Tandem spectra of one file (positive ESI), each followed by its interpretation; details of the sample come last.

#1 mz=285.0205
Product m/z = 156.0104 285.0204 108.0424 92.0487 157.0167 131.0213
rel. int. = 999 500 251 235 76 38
ann = [C6H6NO2S+ (loss of C4H4ClN3)] [C10H10ClN4O2S+ precursor] [C4H4N4+•] [C6H6N+ (loss of C4H4ClN3O2S)] - -
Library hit: Sulfachloropyridazine; C10H9ClN4O2S; [M+H]+; Nc1ccc(S(=O)(=O)Nc2ccc(Cl)nn2)cc1. The isomer Sulfaclozine (Nc1ccc(S(=O)(=O)Nc2cncc(Cl)n2)cc1) fits about as well. Belongs to Benzenoids / Benzene and substituted derivatives. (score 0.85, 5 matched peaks). Eluted at 168 s.

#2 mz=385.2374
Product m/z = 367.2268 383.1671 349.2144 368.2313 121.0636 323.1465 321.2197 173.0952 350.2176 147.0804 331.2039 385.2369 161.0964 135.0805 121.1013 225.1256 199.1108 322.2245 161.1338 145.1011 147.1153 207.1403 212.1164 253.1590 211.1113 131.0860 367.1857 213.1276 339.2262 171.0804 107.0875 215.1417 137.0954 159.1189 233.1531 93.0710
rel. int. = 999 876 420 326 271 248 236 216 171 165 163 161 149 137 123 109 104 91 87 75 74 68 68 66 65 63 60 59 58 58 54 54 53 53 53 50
ann = [C24H31O3+ (loss of H2O)] - [C24H29O2+ (loss of 2 H2O)] - [C8H9O+] - [C23H29O+ (loss of CH2O2 + H2O)] [C12H13O+] - [C10H11O+] [C24H27O+ (loss of 3 H2O)] [C24H33O4+ precursor] [C11H13O+] [C9H11O+] [C9H13+] [C16H17O+ (loss of C8H16O3)] [C14H15O+ (loss of C10H18O3)] - - [C11H13+] - - - [C18H21O+ (loss of C6H12O3)] [C15H15O+ (loss of C9H18O3)] [C10H11+] - [C15H17O+ (loss of C9H16O3)] - [C12H11O+] - [C15H19O+ (loss of C9H14O3)] [C9H13O+] - [C15H21O2+ (loss of C9H12O2)] -
Likely formula C24H32O4 ([M+H]+, ion C24H33O4+). Eluted at 277 s.
Structure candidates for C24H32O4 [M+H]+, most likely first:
CC(CCC(=O)O)C1CCC2C3CCC4=CC(=O)C=CC4(C)C3CC(=O)C12C: 0.29
CC12C=CC(=O)C=C1CCC1C2CCC2(C)C1C1CCC1C2(O)CCC(=O)O: 0.07
none of these: 0.64

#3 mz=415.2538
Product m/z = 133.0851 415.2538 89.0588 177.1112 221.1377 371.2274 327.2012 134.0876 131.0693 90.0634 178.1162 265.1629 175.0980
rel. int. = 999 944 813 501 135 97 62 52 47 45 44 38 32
ann = [C6H13O3+] [C18H39O10+ precursor] [C4H9O2+] [C8H17O4+] [C10H21O5+ (loss of C8H18O5)] [C16H35O9+ (loss of C2H4O)] [C14H31O8+ (loss of C4H8O2)] - [C6H11O3+] - - [C12H25O6+ (loss of C6H14O4)] -
[M+H]+, C18H38O10, OCCOCCOCCOCCOCCOCCOCCOCCOCCO, Nonaethylene glycol [level 2]. Class: Organic oxygen compounds > Organooxygen compounds. Eluted at 157 s.

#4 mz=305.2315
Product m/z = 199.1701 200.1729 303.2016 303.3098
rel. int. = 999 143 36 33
ann = [C12H23O2+ (loss of C4H10O3)] - - -
Likely formula C16H32O5 ([M+H]+, ion C16H33O5+). Likely class: Fatty Acyls. Eluted at 334 s.
Structure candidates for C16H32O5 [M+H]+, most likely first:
2-[2-(2-hydroxyethoxy)ethoxy]ethyl decanoate, CCCCCCCCCC(=O)OCCOCCOCCO: 0.51
none of these: 0.49

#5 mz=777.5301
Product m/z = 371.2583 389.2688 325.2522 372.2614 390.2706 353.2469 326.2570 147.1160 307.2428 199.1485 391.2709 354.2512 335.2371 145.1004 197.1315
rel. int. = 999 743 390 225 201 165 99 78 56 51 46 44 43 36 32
ann = [C24H35O3+] [C24H37O4+] [C23H33O+] - - [C24H33O2+] - [C11H15+] [C23H31+] [C15H19+] - - [C24H31O+] - -
The ion is C48H73O8+. Likely class: Steroids and steroid derivatives. Eluted at 308 s.

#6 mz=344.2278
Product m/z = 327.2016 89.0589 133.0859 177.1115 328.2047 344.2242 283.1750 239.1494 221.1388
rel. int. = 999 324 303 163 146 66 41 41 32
ann = [C14H31O8+ (loss of NH3)] [C4H9O2+] [C6H13O3+] [C8H17O4+ (loss of C6H17NO4)] - [C14H34NO8+ precursor] [C12H27O7+ (loss of C2H7NO)] [C10H23O6+ (loss of C4H11NO2)] -
heptaethylene glycol, OCCOCCOCCOCCOCCOCCOCCO; C14H30O8, [M+NH4]+. No standard was run. Likely class: Organooxygen compounds. Eluted at 141 s.
Structure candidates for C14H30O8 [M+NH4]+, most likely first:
heptaethylene glycol, OCCOCCOCCOCCOCCOCCOCCO: 0.97
none of these: 0.03

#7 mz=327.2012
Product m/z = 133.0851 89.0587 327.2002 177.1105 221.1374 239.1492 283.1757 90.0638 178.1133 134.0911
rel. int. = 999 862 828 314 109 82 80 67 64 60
ann = [C6H13O3+ (loss of C8H18O5)] [C4H9O2+] [C14H31O8+ precursor] - [C10H21O5+ (loss of C4H10O3)] [C10H23O6+ (loss of C4H8O2)] [C12H27O7+ (loss of C2H4O)] - - -
heptaethylene glycol, OCCOCCOCCOCCOCCOCCOCCO; C14H30O8, [M+H]+. No standard was run. Likely class: Organooxygen compounds. Eluted at 141 s.
Structure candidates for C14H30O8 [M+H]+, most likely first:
heptaethylene glycol, OCCOCCOCCOCCOCCOCCOCCO: 0.96
none of these: 0.04

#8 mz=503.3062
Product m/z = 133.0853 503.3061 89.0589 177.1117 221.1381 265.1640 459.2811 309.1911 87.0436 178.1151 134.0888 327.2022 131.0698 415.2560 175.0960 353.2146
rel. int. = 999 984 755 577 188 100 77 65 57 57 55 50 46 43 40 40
ann = [C6H13O3+] [C22H47O12+ precursor] [C4H9O2+] [C8H17O4+] [C10H21O5+] [C12H25O6+] [C20H43O11+ (loss of C2H4O)] - [C4H7O2+] - - [C14H31O8+ (loss of C8H16O4)] [C6H11O3+] - [C8H15O4+] -
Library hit: undecaethylene glycol; C22H46O12; [M+H]+; C(COCCOCCOCCOCCOCCOCCOCCO)OCCOCCOCCO. Regioisomers cannot be ruled out by MS2. Belongs to Organic oxygen compounds / Organooxygen compounds. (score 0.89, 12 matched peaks). Eluted at 168 s.

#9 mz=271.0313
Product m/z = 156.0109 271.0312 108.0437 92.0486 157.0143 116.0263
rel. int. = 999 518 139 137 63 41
ann = [C6H6NO2S+ (loss of C3H5N3S)] [C9H11N4O2S2+ precursor] [C6H6NO+ (loss of C3H5N3OS2)] [C6H6N+ (loss of C3H5N3O2S2)] - -
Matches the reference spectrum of sulfamethizole. Formula C9H10N4O2S2, ion [M+H]+, structure Cc1nnc(NS(=O)(=O)c2ccc(N)cc2)s1. Compound class: Benzene and substituted derivatives. Eluted at 152 s.

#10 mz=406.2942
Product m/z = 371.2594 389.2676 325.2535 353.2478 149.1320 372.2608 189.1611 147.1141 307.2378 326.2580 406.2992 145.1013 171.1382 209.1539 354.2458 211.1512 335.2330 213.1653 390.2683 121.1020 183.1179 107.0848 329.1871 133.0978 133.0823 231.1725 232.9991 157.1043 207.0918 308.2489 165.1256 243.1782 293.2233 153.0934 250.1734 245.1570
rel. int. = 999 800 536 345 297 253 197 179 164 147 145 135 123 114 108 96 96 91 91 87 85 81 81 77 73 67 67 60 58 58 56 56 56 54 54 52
ann = [C24H35O3+ (loss of H2O + NH3)] [C24H37O4+ (loss of NH3)] [C23H33O+ (loss of CH7NO3)] [C24H33O2+ (loss of 2 H2O + NH3)] [C11H17+] - - - - - [C24H40NO4+ precursor] [C11H13+] [C10H19O2+] [C13H21O2+ (loss of C11H19NO2)] - - - - - - - [C8H11+] - - - [C16H23O+ (loss of C8H17NO3)] - - - - - - - - - -
Likely formula C24H36O4 ([M+NH4]+, ion C24H40NO4+). Likely class: Steroids and steroid derivatives. Eluted at 307 s.
Structure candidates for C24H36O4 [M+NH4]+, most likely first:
3,12-Diketocholanic acid, CC(CCC(=O)O)C1CCC2C3CCC4CC(=O)CCC4(C)C3CC(=O)C12C: 0.40
3,7-Diketocholanic acid, CC(CCC(=O)O)C1CCC2C3C(=O)CC4CC(=O)CCC4(C)C3CCC12C: 0.03
none of these: 0.57

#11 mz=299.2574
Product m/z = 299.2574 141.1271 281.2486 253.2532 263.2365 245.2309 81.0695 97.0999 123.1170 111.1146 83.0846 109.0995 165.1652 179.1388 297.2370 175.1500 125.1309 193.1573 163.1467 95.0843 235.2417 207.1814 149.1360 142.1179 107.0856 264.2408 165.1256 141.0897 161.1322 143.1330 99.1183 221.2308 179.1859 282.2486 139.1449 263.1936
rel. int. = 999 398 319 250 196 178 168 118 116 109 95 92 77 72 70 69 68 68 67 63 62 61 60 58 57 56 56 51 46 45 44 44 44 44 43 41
ann = [C18H35O3+ precursor] [C9H17O+ (loss of C9H18O2)] [C18H33O2+ (loss of H2O)] [C17H33O+ (loss of CH2O2)] [C18H31O+ (loss of 2 H2O)] - [C6H9+] [C7H13+] [C9H15+ (loss of C9H20O3)] - [C6H11+] - - - - - - - [C12H19+ (loss of C6H16O3)] [C7H11+] [C17H31+ (loss of CH2O2 + H2O)] - - - [C8H11+ (loss of C10H24O3)] - - [C8H13O2+ (loss of C10H22O)] [C12H17+ (loss of C6H18O3)] - - - - - - -
The ion is C18H35O3+. Eluted at 398 s.

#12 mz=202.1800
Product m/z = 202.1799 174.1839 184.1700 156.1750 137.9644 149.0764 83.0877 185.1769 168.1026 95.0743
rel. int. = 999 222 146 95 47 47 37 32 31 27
ann = [C11H24NO2+ precursor] [C10H24NO+ (loss of CO)] [C11H22NO+ (loss of H2O)] [C10H22N+ (loss of CH2O2)] - - - - - -
Likely formula C11H23NO2 ([M+H]+, ion C11H24NO2+). Eluted at 261 s.

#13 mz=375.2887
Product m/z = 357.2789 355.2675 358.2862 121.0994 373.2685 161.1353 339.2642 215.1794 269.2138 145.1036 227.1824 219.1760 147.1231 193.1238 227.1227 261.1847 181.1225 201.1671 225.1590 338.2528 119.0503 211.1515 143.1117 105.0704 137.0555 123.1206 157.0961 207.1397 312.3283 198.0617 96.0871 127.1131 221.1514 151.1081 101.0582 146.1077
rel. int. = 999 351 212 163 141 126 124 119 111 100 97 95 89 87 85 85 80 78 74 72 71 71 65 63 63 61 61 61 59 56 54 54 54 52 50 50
ann = [C24H37O2+ (loss of H2O)] - [C24H38O2+•] - - - - [C16H23+ (loss of C8H16O3)] - - - - - - - [C17H25O2+ (loss of C7H14O)] [C11H17O2+ (loss of C13H22O)] - - - - - - [C8H9+] - - - - - - - - - - - -
The ion is C24H39O3+. Likely class: Steroids and steroid derivatives. Eluted at 323 s.

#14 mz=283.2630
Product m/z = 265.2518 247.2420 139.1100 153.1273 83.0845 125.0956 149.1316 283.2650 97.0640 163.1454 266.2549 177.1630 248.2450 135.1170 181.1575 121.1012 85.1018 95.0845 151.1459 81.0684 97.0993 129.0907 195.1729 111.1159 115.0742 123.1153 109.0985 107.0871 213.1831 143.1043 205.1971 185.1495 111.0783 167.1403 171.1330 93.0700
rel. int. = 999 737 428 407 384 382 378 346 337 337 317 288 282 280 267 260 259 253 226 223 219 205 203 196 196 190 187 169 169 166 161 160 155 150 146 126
ann = [C18H33O+ (loss of H2O)] [C18H31+ (loss of 2 H2O)] - [C10H17O+ (loss of C8H18O)] [C6H11+] [C8H13O+ (loss of C10H22O)] [C11H17+ (loss of C7H18O2)] [C18H35O2+ precursor] [C6H9O+ (loss of C12H26O)] - - - - [C10H15+ (loss of C8H20O2)] [C12H21O+ (loss of C6H14O)] [C9H13+ (loss of C9H22O2)] [C6H13+ (loss of C12H22O2)] [C7H11+ (loss of C11H24O2)] - - - [C7H13O2+ (loss of C11H22)] [C13H23O+ (loss of C5H12O)] [C8H15+ (loss of C10H20O2)] [C6H11O2+ (loss of C12H24)] - - - [C13H25O2+ (loss of C5H10)] - - - - - - [C7H9+ (loss of C11H26O2)]
The ion is C18H35O2+. Eluted at 387 s.

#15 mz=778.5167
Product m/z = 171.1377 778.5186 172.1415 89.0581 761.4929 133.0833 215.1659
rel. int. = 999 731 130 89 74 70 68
ann = [C10H19O2+] [C36H76NO16+ precursor] - - - - -
The ion is C36H76NO16+. Another ion of the same compound would help confirm this. Eluted at 302 s.

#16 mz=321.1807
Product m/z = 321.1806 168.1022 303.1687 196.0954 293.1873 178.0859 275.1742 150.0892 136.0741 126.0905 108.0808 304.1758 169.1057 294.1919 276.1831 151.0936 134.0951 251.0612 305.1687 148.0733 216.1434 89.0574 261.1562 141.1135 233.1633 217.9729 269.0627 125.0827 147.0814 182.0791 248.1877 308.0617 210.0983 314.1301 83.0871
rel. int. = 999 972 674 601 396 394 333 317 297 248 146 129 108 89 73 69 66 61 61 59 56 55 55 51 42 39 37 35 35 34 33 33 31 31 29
ann = [C17H25N2O4+ precursor] [C9H14NO2+ (loss of C8H11NO2)] [C17H23N2O3+ (loss of H2O)] [C10H14NO3+ (loss of C7H11NO)] - [C10H12NO2+ (loss of C7H13NO2)] [C16H23N2O2+ (loss of CH2O2)] - - [C7H12NO+ (loss of C10H13NO3)] [C7H10N+] [C17H24N2O3+•] - - - - - - - - - - - - [C14H21N2O+ (loss of C3H4O3)] - - - - - - - - - -
Likely formula C17H24N2O4 ([M+H]+, ion C17H25N2O4+). Eluted at 209 s.

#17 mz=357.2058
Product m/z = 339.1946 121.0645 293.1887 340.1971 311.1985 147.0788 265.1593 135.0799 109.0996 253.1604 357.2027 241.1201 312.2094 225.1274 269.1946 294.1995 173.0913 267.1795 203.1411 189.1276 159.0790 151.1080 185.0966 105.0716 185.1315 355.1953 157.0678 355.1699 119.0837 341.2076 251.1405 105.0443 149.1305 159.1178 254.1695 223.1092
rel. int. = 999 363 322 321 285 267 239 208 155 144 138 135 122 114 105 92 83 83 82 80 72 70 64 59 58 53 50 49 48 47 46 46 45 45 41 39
ann = [C22H27O3+ (loss of H2O)] [C8H9O+] [C21H25O+ (loss of CH2O2 + H2O)] - [C21H27O2+ (loss of CH2O2)] - [C19H21O+ (loss of C3H8O3)] [C9H11O+] - - - - [C21H28O2+•] [C16H17O+ (loss of C6H12O3)] - - - - - [C13H17O+ (loss of C9H12O3)] - - [C13H13O+ (loss of C9H16O3)] - [C14H17+ (loss of C8H12O4)] - - - - - - - - - - -
Likely formula C22H28O4 ([M+H]+, ion C22H29O4+). Likely class: Steroids and steroid derivatives. Eluted at 248 s.
Structure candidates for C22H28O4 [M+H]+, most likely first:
CC(C(=O)O)C1CCC2C3CCC4=CC(=O)C=CC4(C)C3C(=O)CC12C: 0.08
CC1CC2C3CCC4=CC(=O)C=CC4(C)C3CCC2(C)C1C(=O)C(=O)O: 0.05
CC(C(=O)O)C1CCC2C3CCC4=CC(=O)C=CC4(C)C3CC(=O)C12C (in silico): 0.05
CC1CC2C3CCC4=CC(=O)C=CC4(C)C34OC4CC2(C)C1C(=O)CO: 0.04
none of these: 0.78

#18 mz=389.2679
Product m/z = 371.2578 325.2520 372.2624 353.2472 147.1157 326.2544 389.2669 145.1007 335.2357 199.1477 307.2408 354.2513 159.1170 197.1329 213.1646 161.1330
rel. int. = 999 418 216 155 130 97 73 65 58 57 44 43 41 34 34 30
ann = [C24H35O3+ (loss of H2O)] [C23H33O+ (loss of CH2O2 + H2O)] - [C24H33O2+ (loss of 2 H2O)] [C11H15+] - [C24H37O4+ precursor] [C11H13+] [C24H31O+ (loss of 3 H2O)] [C15H19+ (loss of C9H18O4)] [C23H31+ (loss of CH6O4)] - [C12H15+] - - -
The ion is C24H37O4+. Likely class: Steroids and steroid derivatives. Eluted at 309 s.

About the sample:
Species: Homo sapiens
Instrument: maXis
Study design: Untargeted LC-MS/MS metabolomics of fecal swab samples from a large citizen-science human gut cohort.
Material: feces
Extract: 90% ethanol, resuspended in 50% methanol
Clinical group: unhealthy (not otherwise specified)
Title: AmericanGut3K dataset
